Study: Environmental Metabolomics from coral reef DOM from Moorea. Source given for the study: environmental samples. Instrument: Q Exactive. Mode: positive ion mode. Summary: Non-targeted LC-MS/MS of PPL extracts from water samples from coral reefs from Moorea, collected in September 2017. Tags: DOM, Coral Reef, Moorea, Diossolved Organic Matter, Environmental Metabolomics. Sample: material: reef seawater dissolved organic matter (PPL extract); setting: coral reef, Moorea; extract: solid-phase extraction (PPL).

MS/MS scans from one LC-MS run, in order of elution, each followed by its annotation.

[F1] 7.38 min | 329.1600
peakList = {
    81.0702: (4, "C6H9+"),
    83.0493: (15, "C5H7O+"),
    93.0699: (4, "C7H9+"),
    95.0856: (5, "C7H11+"),
    101.0598: (64, "C5H9O2+"),
    107.0857: (6, "C8H11+"),
    111.0442: (88, "C6H7O2+"),
    119.0854: (5, "C9H11+"),
    129.0547: (100, "C6H9O3+"),
    133.1013: (4, "C10H13+"),
    135.0803: (4, "C9H11O+"),
    145.1016: (4, "C11H13+"),
    147.0653: (64, "C6H11O4+"),
    183.1020: (29, "C10H15O3+"),
    201.1121: (94, "C10H17O4+"),
    261.9314: 5,
    264.9347: 8,
    282.9448: 10
}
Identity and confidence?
The ion is C16H25O7+. (p = 0.99).
Ranked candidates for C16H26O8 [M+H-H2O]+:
6-[4-(5-carboxypentanoyloxy)butoxy]-6-oxohexanoic acid, O=C(O)CCCCC(=O)OCCCCOC(=O)CCCCC(=O)O, p=0.16
6-[3-(5-carboxypentanoyloxy)butoxy]-6-oxohexanoic acid, CC(CCOC(=O)CCCCC(=O)O)OC(=O)CCCCC(=O)O, p=0.12
CC(COC(=O)CCCCC(=O)O)COC(=O)CCCCC(=O)O, p=0.12
something else, p=0.60

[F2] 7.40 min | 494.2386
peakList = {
    107.0855: (10, "C8H11+"),
    123.0807: (9, "C8H11O+"),
    133.0649: (9, "C9H9O+"),
    135.0806: (80, "C9H11O+"),
    173.0963: (38, "C12H13O+"),
    175.0603: (16, "C7H11O5+"),
    187.0966: (11, "C9H15O4+"),
    191.1071: (10, "C12H15O2+"),
    209.1173: (100, "C12H17O3+"),
    245.1365: 9,
    309.1324: 22,
    373.1867: (10, "C18H29O8+"),
    427.1735: 10,
    431.2204: 14,
    441.1845: 10,
    447.3468: 12,
    459.1995: 22,
    477.2128: (15, "C25H33O9+ (loss of NH3)")
}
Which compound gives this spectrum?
Likely formula C25H32O9 ([M+NH4]+, ion C25H36NO9+). Likely class: Benzene and substituted derivatives. (p = 0.96)

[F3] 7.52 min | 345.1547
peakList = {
    83.0493: (9, "C5H7O+"),
    83.0857: 3,
    101.0598: (6, "C5H9O2+"),
    111.0441: (21, "C6H7O2+"),
    127.0754: (6, "C7H11O2+"),
    129.0546: (7, "C6H9O3+"),
    155.0703: (100, "C8H11O3+"),
    173.0810: (73, "C8H13O4+"),
    199.0964: 3,
    217.1073: (37, "C10H17O5+"),
    345.1548: (63, "precursor")
}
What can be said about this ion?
The ion is C16H25O8+. (p = 0.92)

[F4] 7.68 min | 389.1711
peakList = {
    85.0287: (6, "C4H5O2+"),
    185.1092: 4,
    199.1259: 4,
    200.0947: 6,
    213.1025: (7, "C13H13N2O+"),
    227.1189: (14, "C14H15N2O+"),
    241.0975: (6, "C14H13N2O2+"),
    242.9786: 15,
    255.1131: (85, "C15H15N2O2+"),
    283.1077: (49, "C16H15N2O3+"),
    287.1391: (100, "C16H19N2O3+"),
    297.1225: 7,
    315.1335: (25, "C17H19N2O4+ (loss of C3H6O2)"),
    329.1489: (36, "C18H21N2O4+ (loss of C2H4O2)"),
    357.1425: 14,
    361.1762: (38, "C19H25N2O5+ (loss of CO)"),
    371.1905: 4,
    389.1655: 26
}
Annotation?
Likely formula C20H24N2O6 ([M+H]+, ion C20H25N2O6+). (p = 0.90)

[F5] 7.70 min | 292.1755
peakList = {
    81.0702: 3,
    83.0857: (14, "C6H11+"),
    97.1013: (58, "C7H13+"),
    101.0234: (11, "C4H5O3+"),
    107.0857: (6, "C8H11+"),
    125.0963: (99, "C8H13O+"),
    143.1069: (13, "C8H15O2+"),
    157.1226: (100, "C9H17O2+"),
    175.1332: 4
}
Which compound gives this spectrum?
The ion is C13H26NO6+. Likely class: Fatty Acyls. (p = 1.00)

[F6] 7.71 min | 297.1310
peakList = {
    85.1013: (6, "C6H13+"),
    95.0856: 4,
    98.9843: 100,
    107.0858: (5, "C8H11+"),
    119.0856: (5, "C9H11+"),
    121.1013: 4,
    133.1014: 4,
    145.1014: 4,
    157.0263: 21,
    159.1169: 4,
    173.1329: 4,
    205.1223: 4,
    219.1380: 5,
    238.2167: 5,
    247.1335: 4,
    265.1441: 4,
    279.1598: 4,
    297.1315: (48, "precursor")
}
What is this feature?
Likely formula C13H22O6 ([M+Na]+, ion C13H22NaO6+). Likely class: Fatty Acyls. This ion alone may not settle the call. (p = 0.93)

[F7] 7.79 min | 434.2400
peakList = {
    83.0493: (4, "C5H7O+"),
    101.0598: (17, "C5H9O2+"),
    109.0650: 3,
    111.0442: (30, "C6H7O2+"),
    119.0857: 3,
    121.1014: 3,
    123.0807: 3,
    129.0547: (34, "C6H9O3+"),
    135.0805: 4,
    147.0653: (19, "C6H11O4+"),
    181.0862: 3,
    183.1019: (11, "C10H15O3+"),
    199.0966: (49, "C10H15O4+"),
    201.1121: (40, "C10H17O4+"),
    217.1065: (13, "C10H17O5+"),
    353.1732: 4,
    399.2026: (100, "C20H31O8+ (loss of H2O + NH3)"),
    417.1895: 4
}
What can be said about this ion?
Likely formula C20H32O9 ([M+NH4]+, ion C20H36NO9+). (p = 0.99)

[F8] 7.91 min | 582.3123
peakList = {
    83.0494: (4, "C5H7O+"),
    97.0648: 4,
    101.0599: (13, "C5H9O2+"),
    111.0442: (43, "C6H7O2+"),
    115.0755: (13, "C6H11O2+"),
    129.0548: (31, "C6H9O3+"),
    143.0706: (44, "C7H11O3+"),
    147.0655: (15, "C6H11O4+"),
    161.0812: (73, "C7H13O4+"),
    183.1020: (16, "C10H15O3+"),
    201.1123: (37, "C10H17O4+"),
    215.1283: (100, "C11H19O4+"),
    233.1383: (9, "C11H21O5+"),
    329.1595: (5, "C16H25O7+"),
    343.1760: (4, "C17H27O7+"),
    361.1864: (27, "C17H29O8+"),
    401.2191: 3,
    447.3467: 3
}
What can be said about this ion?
Likely formula C26H44O13 ([M+NH4]+, ion C26H48NO13+). (p = 0.99)

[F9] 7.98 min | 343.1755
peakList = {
    81.0700: (12, "C6H9+"),
    83.0494: (15, "C5H7O+"),
    93.0700: (15, "C7H9+"),
    95.0854: (11, "C7H11+"),
    97.0648: (11, "C6H9O+"),
    107.0856: (12, "C8H11+"),
    111.0442: (67, "C6H7O2+"),
    115.0756: (31, "C6H11O2+"),
    119.0856: (13, "C9H11+"),
    129.0548: (46, "C6H9O3+"),
    142.1227: 32,
    143.0705: (37, "C7H11O3+"),
    159.1174: (11, "C12H15+"),
    161.0813: (43, "C7H13O4+"),
    183.1019: (16, "C10H15O3+"),
    215.1274: (33, "C11H19O4+"),
    228.1960: 28,
    343.1764: (100, "precursor")
}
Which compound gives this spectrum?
The ion is C17H27O7+. (p = 0.99)

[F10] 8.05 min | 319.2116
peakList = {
    79.0545: (11, "C6H7+"),
    81.0701: (23, "C6H9+"),
    83.0857: (15, "C6H11+"),
    93.0700: (12, "C7H9+"),
    97.0649: (24, "C6H9O+"),
    97.1013: (58, "C7H13+"),
    99.0805: (34, "C6H11O+"),
    101.0599: (27, "C5H9O2+"),
    107.0856: (30, "C8H11+"),
    115.0755: (21, "C6H11O2+"),
    125.0962: (100, "C8H13O+"),
    135.0805: (23, "C9H11O+"),
    153.0912: (22, "C9H13O2+"),
    189.1124: (30, "C9H17O4+"),
    203.1279: (92, "C10H19O4+"),
    269.1755: (28, "C15H25O4+ (loss of CH6O2)"),
    287.1870: 10,
    301.2017: (78, "C16H29O5+ (loss of H2O)")
}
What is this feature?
Likely formula C16H30O6 ([M+H]+, ion C16H31O6+). Likely class: Fatty Acyls. (p = 0.99)

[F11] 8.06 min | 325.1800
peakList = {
    81.0701: (52, "C6H9+"),
    95.0857: (36, "C7H11+"),
    101.0598: (36, "C5H9O2+"),
    107.0857: (43, "C8H11+"),
    109.1013: (43, "C8H13+"),
    111.0442: (37, "C6H7O2+"),
    119.0857: (52, "C9H11+"),
    121.1012: (33, "C9H13+"),
    133.1014: (40, "C10H13+"),
    149.0964: (41, "C10H13O+"),
    159.1174: (36, "C12H15+"),
    175.1484: (44, "C13H19+"),
    187.1120: (42, "C13H15O+"),
    203.1436: (42, "C14H19O+"),
    205.1226: (38, "C13H17O2+"),
    221.1539: (100, "C14H21O2+"),
    233.1170: (40, "C14H17O3+ (loss of C7H8)"),
    239.1645: 37
}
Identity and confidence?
The ion is C21H25O3+. (p = 0.91)

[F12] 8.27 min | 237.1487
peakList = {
    83.0494: (21, "C5H7O+"),
    83.0857: (18, "C6H11+"),
    93.0699: (16, "C7H9+"),
    95.0857: (15, "C7H11+"),
    107.0856: (26, "C8H11+"),
    109.1013: (20, "C8H13+"),
    111.0442: 24,
    121.1012: (22, "C9H13+"),
    133.1012: (18, "C10H13+"),
    137.0963: (16, "C9H13O+"),
    149.1327: (24, "C11H17+ (loss of C3H4O3)"),
    159.1170: (26, "C12H15+ (loss of C2H6O3)"),
    161.0963: (21, "C11H13O+ (loss of C3H8O2)"),
    177.1274: (36, "C12H17O+ (loss of C2H4O2)"),
    179.1068: (56, "C11H15O2+ (loss of C3H6O)"),
    195.1381: 56,
    219.1384: (27, "C14H19O2+ (loss of H2O)"),
    237.1486: (100, "precursor")
}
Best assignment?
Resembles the [M+H-2H2O]+ spectrum of Dihydroartemisinin (CC1CCC2C(C)C(O)OC3OC4(C)CCC1C32OO4, m/z 249.1485); the precursor differs by -C. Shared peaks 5, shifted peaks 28. Ion formula C14H21O3+. The scaffold is a hypothesis.
